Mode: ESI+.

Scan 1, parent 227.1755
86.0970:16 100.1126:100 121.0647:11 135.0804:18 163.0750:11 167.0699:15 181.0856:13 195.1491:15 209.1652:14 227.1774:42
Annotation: Composition C12H23N2O2+; not identified further. (p = 0.92). tR 2.3 min.
Peak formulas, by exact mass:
m/z 86.0970 C5H12N+
m/z 100.1126 C6H14N+
m/z 121.0647 C8H9O+
m/z 135.0804 C9H11O+ loss of C3H12N2O
m/z 195.1491 C11H19N2O+ loss of CH4O
m/z 209.1652 C12H21N2O+ loss of H2O
m/z 227.1774 C12H23N2O2+ (precursor)

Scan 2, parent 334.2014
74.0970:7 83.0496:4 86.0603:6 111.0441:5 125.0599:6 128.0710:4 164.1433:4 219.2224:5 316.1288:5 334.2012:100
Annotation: Ion C19H28NO4+, likely [M+H]+ of C19H27NO4; structure open. (p = 0.83). tR 2.0 min.
Peak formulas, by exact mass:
m/z 74.0970 C4H12N+
m/z 83.0496 C5H7O+
m/z 86.0603 C4H8NO+
m/z 111.0441 C6H7O2+
m/z 125.0599 C7H9O2+
m/z 128.0710 C6H10NO2+
m/z 164.1433 C11H18N+
m/z 334.2012 C19H28NO4+ (precursor)

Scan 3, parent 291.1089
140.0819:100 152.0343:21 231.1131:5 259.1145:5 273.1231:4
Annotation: Tentative composition C13H15N4O4+. (p = 0.62). tR 2.0 min.
Peak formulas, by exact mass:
m/z 140.0819 C6H10N3O+
m/z 152.0343 C7H6NO3+

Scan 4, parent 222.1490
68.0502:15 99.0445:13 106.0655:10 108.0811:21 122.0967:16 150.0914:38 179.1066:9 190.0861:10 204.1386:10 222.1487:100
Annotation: Composition C13H20NO2+; not identified further. (p = 0.99). tR 2.3 min.
Peak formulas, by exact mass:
m/z 68.0502 C4H6N+
m/z 99.0445 C5H7O2+
m/z 106.0655 C7H8N+
m/z 108.0811 C7H10N+
m/z 122.0967 C8H12N+
m/z 150.0914 C9H12NO+ loss of C4H8O
m/z 179.1066 C11H15O2+ loss of C2H5N
m/z 204.1386 C13H18NO+ loss of H2O
m/z 222.1487 C13H20NO2+ (precursor)

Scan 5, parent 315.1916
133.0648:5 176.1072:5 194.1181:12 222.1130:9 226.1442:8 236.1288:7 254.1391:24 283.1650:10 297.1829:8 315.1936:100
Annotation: Tentative composition C15H27N2O5+. (p = 0.64). tR 2.0 min.
Peak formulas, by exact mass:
m/z 133.0648 C9H9O+
m/z 194.1181 C11H16NO2+
m/z 222.1130 C12H16NO3+ loss of C3H11NO2
m/z 226.1442 C12H20NO3+ loss of C3H7NO2
m/z 236.1288 C13H18NO3+ loss of C2H9NO2
m/z 254.1391 C13H20NO4+ loss of C2H7NO
m/z 283.1650 C14H23N2O4+ loss of CH4O
m/z 315.1936 C15H27N2O5+ (precursor)

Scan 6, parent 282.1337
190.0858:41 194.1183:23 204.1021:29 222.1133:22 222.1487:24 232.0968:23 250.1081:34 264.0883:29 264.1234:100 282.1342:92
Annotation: Ion C14H20NO5+, likely [M+H]+ of C14H19NO5; structure open. (p = 0.91). tR 2.2 min.
Peak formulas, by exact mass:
m/z 190.0858 C11H12NO2+ loss of C3H8O3
m/z 194.1183 C11H16NO2+ loss of C3H4O3
m/z 204.1021 C12H14NO2+ loss of C2H6O3
m/z 222.1133 C12H16NO3+ loss of C2H4O2
m/z 232.0968 C13H14NO3+ loss of CH6O2
m/z 250.1081 C13H16NO4+ loss of CH4O
m/z 264.1234 C14H18NO4+ loss of H2O
m/z 282.1342 C14H20NO5+ (precursor)

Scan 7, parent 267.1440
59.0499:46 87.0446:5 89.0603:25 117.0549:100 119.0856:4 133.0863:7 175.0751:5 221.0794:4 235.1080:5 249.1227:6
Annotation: Ion C11H23O7+, likely [M+H]+ of C11H22O7; structure open. Likely class: Carboxylic acids and derivatives. (p = 0.99). tR 2.6 min.
Peak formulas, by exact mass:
m/z 59.0499 C3H7O+
m/z 87.0446 C4H7O2+
m/z 89.0603 C4H9O2+
m/z 117.0549 C5H9O3+
m/z 119.0856 C9H11+
m/z 133.0863 C6H13O3+

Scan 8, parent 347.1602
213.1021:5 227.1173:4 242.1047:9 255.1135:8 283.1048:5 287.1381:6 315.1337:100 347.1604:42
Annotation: Ion C18H23N2O5+, likely [M+H]+ of C18H22N2O5; structure open. (p = 0.92). tR 2.1 min.
Peak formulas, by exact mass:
m/z 213.1021 C13H13N2O+
m/z 255.1135 C15H15N2O2+ loss of C3H8O3
m/z 315.1337 C17H19N2O4+ loss of CH4O
m/z 347.1604 C18H23N2O5+ (precursor)

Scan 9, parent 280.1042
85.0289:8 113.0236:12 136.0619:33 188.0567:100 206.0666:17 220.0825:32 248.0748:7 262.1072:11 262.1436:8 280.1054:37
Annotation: Ion C11H14N5O4+, likely [M+H]+ of C11H13N5O4; structure open. Likely class: Carboxylic acids and derivatives. (p = 0.95). tR 2.4 min.
Possible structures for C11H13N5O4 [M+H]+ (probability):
0.17 COC(=O)CC(Nc1ncnc2nc[nH]c12)C(=O)OC (in silico)
0.83 other
Peak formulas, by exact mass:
m/z 85.0289 C4H5O2+
m/z 113.0236 C5H5O3+
m/z 136.0619 C5H6N5+
m/z 188.0567 C8H6N5O+ loss of C3H8O3
m/z 220.0825 C9H10N5O2+ loss of C2H4O2
m/z 280.1054 C11H14N5O4+ (precursor)

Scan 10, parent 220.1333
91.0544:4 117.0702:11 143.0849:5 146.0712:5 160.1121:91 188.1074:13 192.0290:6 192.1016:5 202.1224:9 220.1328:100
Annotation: Composition C13H18NO2+; not identified further. (p = 0.99). tR 2.4 min.
Possible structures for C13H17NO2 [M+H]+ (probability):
0.30 methyl (2S,5R)-5-benzylpyrrolidine-2-carboxylate, COC(=O)C1CCC(Cc2ccccc2)N1
0.03 methyl 6-phenylpiperidine-2-carboxylate, COC(=O)C1CCCC(c2ccccc2)N1
0.67 other
Peak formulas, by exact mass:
m/z 117.0702 C9H9+
m/z 143.0849 C11H11+ loss of C2H7NO2
m/z 160.1121 C11H14N+ loss of C2H4O2
m/z 188.1074 C12H14NO+ loss of CH4O
m/z 192.1016 C11H14NO2+ loss of C2H4
m/z 202.1224 C13H16NO+ loss of H2O
m/z 220.1328 C13H18NO2+ (precursor)

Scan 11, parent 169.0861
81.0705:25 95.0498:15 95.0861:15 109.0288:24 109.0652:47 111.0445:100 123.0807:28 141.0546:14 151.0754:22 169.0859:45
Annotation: Ion C9H13O3+, likely [M+H]+ of C9H12O3; structure open. (p = 0.82). tR 2.6 min.
Peak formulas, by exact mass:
m/z 81.0705 C6H9+ loss of C3H4O3
m/z 95.0498 C6H7O+ loss of C3H6O2
m/z 95.0861 C7H11+ loss of C2H2O3
m/z 109.0288 C6H5O2+ loss of C3H8O
m/z 109.0652 C7H9O+ loss of C2H4O2
m/z 111.0445 C6H7O2+ loss of C3H6O
m/z 123.0807 C8H11O+ loss of CH2O2
m/z 141.0546 C7H9O3+ loss of C2H4
m/z 151.0754 C9H11O2+ loss of H2O
m/z 169.0859 C9H13O3+ (precursor)

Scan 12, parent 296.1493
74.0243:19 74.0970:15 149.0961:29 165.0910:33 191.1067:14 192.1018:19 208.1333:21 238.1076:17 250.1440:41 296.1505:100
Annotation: Ion C15H22NO5+, likely [M+H]+ of C15H21NO5; structure open. (p = 0.88). tR 2.4 min.
Peak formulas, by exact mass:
m/z 74.0243 C2H4NO2+
m/z 74.0970 C4H12N+
m/z 149.0961 C10H13O+
m/z 165.0910 C10H13O2+
m/z 191.1067 C12H15O2+
m/z 192.1018 C11H14NO2+
m/z 208.1333 C12H18NO2+ loss of C3H4O3
m/z 238.1076 C12H16NO4+ loss of C3H6O
m/z 250.1440 C14H20NO3+ loss of CH2O2
m/z 296.1505 C15H22NO5+ (precursor)

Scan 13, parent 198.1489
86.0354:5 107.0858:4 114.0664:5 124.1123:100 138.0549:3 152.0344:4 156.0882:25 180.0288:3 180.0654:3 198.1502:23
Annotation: Composition C11H20NO2+; not identified further. (p = 0.95). tR 2.2 min.
Peak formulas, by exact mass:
m/z 124.1123 C8H14N+ loss of C3H6O2
m/z 198.1502 C11H20NO2+ (precursor)

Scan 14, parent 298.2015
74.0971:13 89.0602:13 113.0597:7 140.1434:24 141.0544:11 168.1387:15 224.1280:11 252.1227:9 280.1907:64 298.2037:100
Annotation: Composition C16H28NO4+; not identified further. (p = 0.99). tR 2.3 min.
Peak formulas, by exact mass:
m/z 74.0971 C4H12N+
m/z 113.0597 C6H9O2+
m/z 140.1434 C9H18N+
m/z 141.0544 C7H9O3+
m/z 168.1387 C10H18NO+
m/z 224.1280 C12H18NO3+ loss of C4H10O
m/z 280.1907 C16H26NO3+ loss of H2O
m/z 298.2037 C16H28NO4+ (precursor)

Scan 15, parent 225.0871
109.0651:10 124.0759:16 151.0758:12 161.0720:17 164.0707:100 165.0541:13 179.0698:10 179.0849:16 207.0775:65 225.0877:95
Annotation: Ion C10H13N2O4+, likely [M+H]+ of C10H12N2O4; structure open. (p = 0.79). tR 2.4 min.
Peak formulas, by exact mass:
m/z 109.0651 C7H9O+
m/z 124.0759 C7H10NO+
m/z 151.0758 C9H11O2+ loss of CH2N2O2
m/z 161.0720 C9H9N2O+ loss of CH2O2 + H2O
m/z 164.0707 C9H10NO2+ loss of CH3NO2
m/z 165.0541 C9H9O3+ loss of CH4N2O
m/z 207.0775 C10H11N2O3+ loss of H2O
m/z 225.0877 C10H13N2O4+ (precursor)

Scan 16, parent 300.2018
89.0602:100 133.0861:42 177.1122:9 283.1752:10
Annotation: Hexaethylene glycol, OCCOCCOCCOCCOCCOCCO; C12H26O7, [M+NH4]+. No standard was run. Likely class: Organooxygen compounds. (p = 0.94). tR 2.2 min.
Possible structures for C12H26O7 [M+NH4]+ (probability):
0.94 Hexaethylene glycol, OCCOCCOCCOCCOCCOCCO
0.06 other
Peak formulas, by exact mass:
m/z 89.0602 C4H9O2+ from *CCOCCO
m/z 133.0861 C6H13O3+ from *CCOCCOCCO
m/z 283.1752 C12H27O7+ loss of NH3

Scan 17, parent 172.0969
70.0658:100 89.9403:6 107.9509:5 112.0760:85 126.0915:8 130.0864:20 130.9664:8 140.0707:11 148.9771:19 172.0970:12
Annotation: Ion C8H14NO3+, likely [M+H]+ of C8H13NO3; structure open. (p = 0.75). tR 2.3 min.
Peak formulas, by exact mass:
m/z 70.0658 C4H8N+
m/z 112.0760 C6H10NO+ loss of C2H4O2
m/z 126.0915 C7H12NO+ loss of CH2O2
m/z 130.0864 C6H12NO2+ loss of C2H2O
m/z 140.0707 C7H10NO2+ loss of CH4O
m/z 172.0970 C8H14NO3+ (precursor)

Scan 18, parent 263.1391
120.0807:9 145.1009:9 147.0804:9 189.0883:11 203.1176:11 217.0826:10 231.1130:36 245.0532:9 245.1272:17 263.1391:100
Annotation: Composition C14H19N2O3+; not identified further. (p = 0.98). tR 2.5 min.
Peak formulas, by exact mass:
m/z 120.0807 C8H10N+
m/z 145.1009 C11H13+
m/z 147.0804 C10H11O+
m/z 203.1176 C12H15N2O+ loss of C2H4O2
m/z 231.1130 C13H15N2O2+ loss of CH4O
m/z 263.1391 C14H19N2O3+ (precursor)

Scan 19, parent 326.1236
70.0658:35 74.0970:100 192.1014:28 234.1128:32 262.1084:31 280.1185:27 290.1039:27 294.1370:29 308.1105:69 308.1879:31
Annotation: Composition C15H20NO7+; not identified further. (p = 0.99). tR 2.0 min.
Peak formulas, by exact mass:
m/z 70.0658 C4H8N+
m/z 74.0970 C4H12N+
m/z 234.1128 C13H16NO3+ loss of C2H4O4
m/z 262.1084 C14H16NO4+ loss of CH2O2 + H2O
m/z 280.1185 C14H18NO5+ loss of CH2O2
m/z 290.1039 C15H16NO5+ loss of 2 H2O

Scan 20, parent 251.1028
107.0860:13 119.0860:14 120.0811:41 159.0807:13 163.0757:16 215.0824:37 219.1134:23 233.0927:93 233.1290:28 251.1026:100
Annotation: Composition C12H15N2O4+; not identified further. (p = 0.98). tR 2.1 min.
Peak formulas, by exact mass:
m/z 107.0860 C8H11+
m/z 119.0860 C9H11+
m/z 120.0811 C8H10N+
m/z 159.0807 C11H11O+ loss of CH4N2O3
m/z 163.0757 C10H11O2+ loss of C2H4N2O2
m/z 215.0824 C12H11N2O2+ loss of 2 H2O
m/z 233.0927 C12H13N2O3+ loss of H2O
m/z 251.1026 C12H15N2O4+ (precursor)

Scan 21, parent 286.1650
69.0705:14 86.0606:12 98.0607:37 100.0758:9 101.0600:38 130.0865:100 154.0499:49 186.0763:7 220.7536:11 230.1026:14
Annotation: Composition C14H24NO5+; not identified further. (p = 0.97). tR 2.1 min.
Peak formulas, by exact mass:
m/z 69.0705 C5H9+
m/z 86.0606 C4H8NO+
m/z 98.0607 C5H8NO+
m/z 100.0758 C5H10NO+
m/z 101.0600 C5H9O2+
m/z 130.0865 C6H12NO2+
m/z 154.0499 C7H8NO3+
m/z 186.0763 C8H12NO4+
m/z 230.1026 C10H16NO5+ loss of C4H8

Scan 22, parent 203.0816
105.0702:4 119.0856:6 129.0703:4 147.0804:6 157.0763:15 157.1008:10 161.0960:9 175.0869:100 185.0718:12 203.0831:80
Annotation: Composition C11H11N2O2+; not identified further. (p = 1.00). tR 2.2 min.
Peak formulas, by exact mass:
m/z 119.0856 C9H11+ loss of C2N2O2
m/z 129.0703 C10H9+ loss of CH2N2O2
m/z 147.0804 C10H11O+ loss of CN2O
m/z 157.0763 C10H9N2+ loss of CH2O2
m/z 175.0869 C10H11N2O+ loss of CO
m/z 185.0718 C11H9N2O+ loss of H2O
m/z 203.0831 C11H11N2O2+ (precursor)

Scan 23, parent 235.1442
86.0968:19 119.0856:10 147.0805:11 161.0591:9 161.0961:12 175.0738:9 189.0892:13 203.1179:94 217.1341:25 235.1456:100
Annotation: Composition C13H19N2O2+; not identified further. (p = 0.96). tR 2.4 min.
Peak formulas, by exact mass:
m/z 86.0968 C5H12N+
m/z 119.0856 C9H11+
m/z 147.0805 C10H11O+ loss of C3H8N2O
m/z 161.0961 C11H13O+ loss of C2H6N2O
m/z 203.1179 C12H15N2O+ loss of CH4O
m/z 217.1341 C13H17N2O+ loss of H2O
m/z 235.1456 C13H19N2O2+ (precursor)

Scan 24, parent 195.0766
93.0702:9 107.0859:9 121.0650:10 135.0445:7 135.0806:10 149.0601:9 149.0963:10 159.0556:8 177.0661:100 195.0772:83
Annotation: Ion C9H11N2O3+, likely [M+H]+ of C9H10N2O3; structure open. (p = 0.87). tR 2.5 min.
Peak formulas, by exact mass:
m/z 93.0702 C7H9+
m/z 107.0859 C8H11+ loss of CN2O3
m/z 121.0650 C8H9O+ loss of CH2N2O2
m/z 135.0445 C8H7O2+ loss of CH4N2O
m/z 159.0556 C9H7N2O+ loss of 2 H2O
m/z 177.0661 C9H9N2O2+ loss of H2O
m/z 195.0772 C9H11N2O3+ (precursor)

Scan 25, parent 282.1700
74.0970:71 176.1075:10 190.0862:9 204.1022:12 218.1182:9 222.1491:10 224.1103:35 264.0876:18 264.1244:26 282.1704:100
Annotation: Composition C15H24NO4+; not identified further. (p = 0.99). tR 2.0 min.
Peak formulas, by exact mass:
m/z 74.0970 C4H12N+
m/z 176.1075 C11H14NO+
m/z 204.1022 C12H14NO2+ loss of C3H10O2
m/z 218.1182 C13H16NO2+ loss of C2H8O2
m/z 222.1491 C13H20NO2+ loss of C2H4O2
m/z 282.1704 C15H24NO4+ (precursor)

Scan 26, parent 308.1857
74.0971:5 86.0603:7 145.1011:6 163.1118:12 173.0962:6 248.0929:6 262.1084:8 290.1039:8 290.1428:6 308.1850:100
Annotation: Composition C17H26NO4+; not identified further. (p = 0.92). tR 2.5 min.
Peak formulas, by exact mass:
m/z 74.0971 C4H12N+
m/z 86.0603 C4H8NO+
m/z 145.1011 C11H13+
m/z 163.1118 C11H15O+
m/z 173.0962 C12H13O+
m/z 308.1850 C17H26NO4+ (precursor)

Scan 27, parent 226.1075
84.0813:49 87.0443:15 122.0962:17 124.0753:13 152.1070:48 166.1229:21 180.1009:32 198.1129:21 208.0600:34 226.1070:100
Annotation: Composition C11H16NO4+; not identified further. (p = 1.00). tR 2.1 min.
Peak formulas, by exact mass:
m/z 84.0813 C5H10N+
m/z 87.0443 C4H7O2+
m/z 122.0962 C8H12N+
m/z 124.0753 C7H10NO+
m/z 152.1070 C9H14NO+ loss of C2H2O3
m/z 198.1129 C10H16NO3+ loss of CO
m/z 226.1070 C11H16NO4+ (precursor)

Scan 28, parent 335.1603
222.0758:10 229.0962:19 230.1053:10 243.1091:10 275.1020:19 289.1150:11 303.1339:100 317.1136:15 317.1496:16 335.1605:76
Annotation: Composition C17H23N2O5+; not identified further. (p = 0.90). tR 2.5 min.
Peak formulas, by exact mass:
m/z 222.0758 C11H12NO4+
m/z 230.1053 C13H14N2O2+•
m/z 303.1339 C16H19N2O4+ loss of CH4O
m/z 317.1496 C17H21N2O4+ loss of H2O
m/z 335.1605 C17H23N2O5+ (precursor)

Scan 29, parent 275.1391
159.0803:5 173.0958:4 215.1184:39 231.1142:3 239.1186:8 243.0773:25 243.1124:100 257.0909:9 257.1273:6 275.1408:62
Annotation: Composition C15H19N2O3+; not identified further. Another ion of the same compound would help confirm this. (p = 0.91). tR 2.2 min.
Peak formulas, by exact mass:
m/z 159.0803 C11H11O+
m/z 215.1184 C13H15N2O+ loss of C2H4O2
m/z 239.1186 C15H15N2O+ loss of 2 H2O
m/z 243.1124 C14H15N2O2+ loss of CH4O
m/z 275.1408 C15H19N2O3+ (precursor)

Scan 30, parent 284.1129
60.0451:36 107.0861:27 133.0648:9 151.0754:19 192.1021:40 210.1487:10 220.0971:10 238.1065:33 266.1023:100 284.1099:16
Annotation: Ion C13H18NO6+, likely [M+H]+ of C13H17NO6; structure open. (p = 0.95). tR 2.5 min.
Peak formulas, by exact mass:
m/z 60.0451 C2H6NO+
m/z 107.0861 C8H11+
m/z 133.0648 C9H9O+
m/z 151.0754 C9H11O2+
m/z 192.1021 C11H14NO2+ loss of C2H4O4
m/z 220.0971 C12H14NO3+ loss of CH2O2 + H2O
m/z 266.1023 C13H16NO5+ loss of H2O

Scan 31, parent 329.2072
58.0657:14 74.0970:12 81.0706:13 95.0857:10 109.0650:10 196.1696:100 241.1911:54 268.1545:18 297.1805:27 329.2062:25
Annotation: Level 4: C16H28N2O5 | [M+H]+. tR 2.4 min.
Peak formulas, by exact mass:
m/z 58.0657 C3H8N+
m/z 74.0970 C4H12N+
m/z 81.0706 C6H9+
m/z 95.0857 C7H11+
m/z 109.0650 C7H9O+
m/z 196.1696 C12H22NO+
m/z 241.1911 C13H25N2O2+ loss of C3H4O3
m/z 268.1545 C14H22NO4+ loss of C2H7NO
m/z 329.2062 C16H29N2O5+ (precursor)

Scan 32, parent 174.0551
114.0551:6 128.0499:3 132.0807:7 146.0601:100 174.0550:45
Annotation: Composition C10H8NO2+; not identified further. (p = 1.00). tR 2.2 min.
Peak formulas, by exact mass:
m/z 146.0601 C9H8NO+ loss of CO
m/z 174.0550 C10H8NO2+ (precursor)

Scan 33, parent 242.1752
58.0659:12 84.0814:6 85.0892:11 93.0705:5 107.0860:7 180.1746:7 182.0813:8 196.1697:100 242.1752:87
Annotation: Ion C13H24NO3+, likely [M+H]+ of C13H23NO3; structure open. (p = 0.84). tR 2.6 min.
Peak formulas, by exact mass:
m/z 58.0659 C3H8N+
m/z 84.0814 C5H10N+
m/z 93.0705 C7H9+
m/z 107.0860 C8H11+
m/z 180.1746 C12H22N+ loss of CH2O3
m/z 196.1697 C12H22NO+ loss of CH2O2
m/z 242.1752 C13H24NO3+ (precursor)

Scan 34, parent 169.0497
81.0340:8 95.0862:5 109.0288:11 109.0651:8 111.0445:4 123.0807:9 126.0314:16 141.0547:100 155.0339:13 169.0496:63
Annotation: Ion C8H9O4+, likely [M+H]+ of C8H8O4; structure open. (p = 0.80). tR 2.2 min.
Possible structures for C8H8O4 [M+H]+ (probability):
0.30 2,6-Dimethoxyquinone, COC1=CC(=O)C=C(OC)C1=O
0.17 2,5-Dimethoxy-1,4-benzoquinone, COC1=CC(=O)C(OC)=CC1=O
0.09 4,5-dimethoxycyclohexa-3,5-diene-1,2-dione, COC1=CC(=O)C(=O)C=C1OC
0.05 3,5-dimethoxycyclohexa-3,5-diene-1,2-dione, COC1=CC(=O)C(=O)C(OC)=C1
0.39 other
Peak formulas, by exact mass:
m/z 81.0340 C5H5O+ loss of C3H4O3
m/z 109.0288 C6H5O2+ loss of C2H4O2
m/z 111.0445 C6H7O2+ loss of C2H2O2
m/z 126.0314 C6H6O3+•
m/z 141.0547 C7H9O3+ loss of CO
m/z 155.0339 C7H7O4+ loss of CH2
m/z 169.0496 C8H9O4+ (precursor)

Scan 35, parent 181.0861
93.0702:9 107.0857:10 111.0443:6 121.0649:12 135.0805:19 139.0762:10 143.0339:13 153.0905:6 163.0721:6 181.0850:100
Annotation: Composition C10H13O3+; not identified further. (p = 1.00). tR 2.4 min.
Peak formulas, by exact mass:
m/z 93.0702 C7H9+ loss of C3H4O3
m/z 107.0857 C8H11+ loss of C2H2O3
m/z 111.0443 C6H7O2+ loss of C4H6O
m/z 121.0649 C8H9O+ loss of C2H4O2
m/z 135.0805 C9H11O+ loss of CH2O2
m/z 139.0762 C8H11O2+ loss of C2H2O
m/z 153.0905 C9H13O2+ loss of CO
m/z 181.0850 C10H13O3+ (precursor)

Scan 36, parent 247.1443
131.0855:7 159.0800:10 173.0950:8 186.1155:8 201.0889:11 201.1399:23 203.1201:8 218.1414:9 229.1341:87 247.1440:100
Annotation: Composition C14H19N2O2+; not identified further. (p = 0.98). tR 2.5 min.
Peak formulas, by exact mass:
m/z 131.0855 C10H11+
m/z 159.0800 C11H11O+ loss of C3H8N2O
m/z 201.1399 C13H17N2+ loss of CH2O2
m/z 229.1341 C14H17N2O+ loss of H2O
m/z 247.1440 C14H19N2O2+ (precursor)

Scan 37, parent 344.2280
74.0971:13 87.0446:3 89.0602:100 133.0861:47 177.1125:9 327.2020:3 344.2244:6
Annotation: heptaethylene glycol, OCCOCCOCCOCCOCCOCCOCCO; C14H30O8, [M+NH4]+. No standard was run. (p = 0.94). tR 2.5 min.
Possible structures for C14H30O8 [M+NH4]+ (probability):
0.94 heptaethylene glycol, OCCOCCOCCOCCOCCOCCOCCO
0.06 other
Peak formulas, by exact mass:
m/z 89.0602 C4H9O2+ from *CCOCCO
m/z 133.0861 C6H13O3+ from *CCOCCOCCO
m/z 177.1125 C8H17O4+ from *CCOCCOCCOCCO

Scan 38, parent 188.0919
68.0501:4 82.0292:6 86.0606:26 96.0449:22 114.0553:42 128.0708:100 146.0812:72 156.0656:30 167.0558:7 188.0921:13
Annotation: Composition C8H14NO4+; not identified further. (p = 1.00). tR 2.1 min.
Peak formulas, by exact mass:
m/z 68.0501 C4H6N+
m/z 82.0292 C4H4NO+
m/z 86.0606 C4H8NO+
m/z 96.0449 C5H6NO+ loss of C3H8O3
m/z 114.0553 C5H8NO2+ loss of C3H6O2
m/z 128.0708 C6H10NO2+ loss of C2H4O2
m/z 146.0812 C6H12NO3+ loss of C2H2O
m/z 156.0656 C7H10NO3+ loss of CH4O
m/z 188.0921 C8H14NO4+ (precursor)

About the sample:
Source given for the study: environmental samples
Acquired on: Q Exactive HF
Preparation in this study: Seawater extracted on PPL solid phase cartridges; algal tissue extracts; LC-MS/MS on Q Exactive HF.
Run details: water position: Benthos; extract: PPL solid phase extraction; setting: kelp forest site 1; material: seawater dissolved organic matter
Study: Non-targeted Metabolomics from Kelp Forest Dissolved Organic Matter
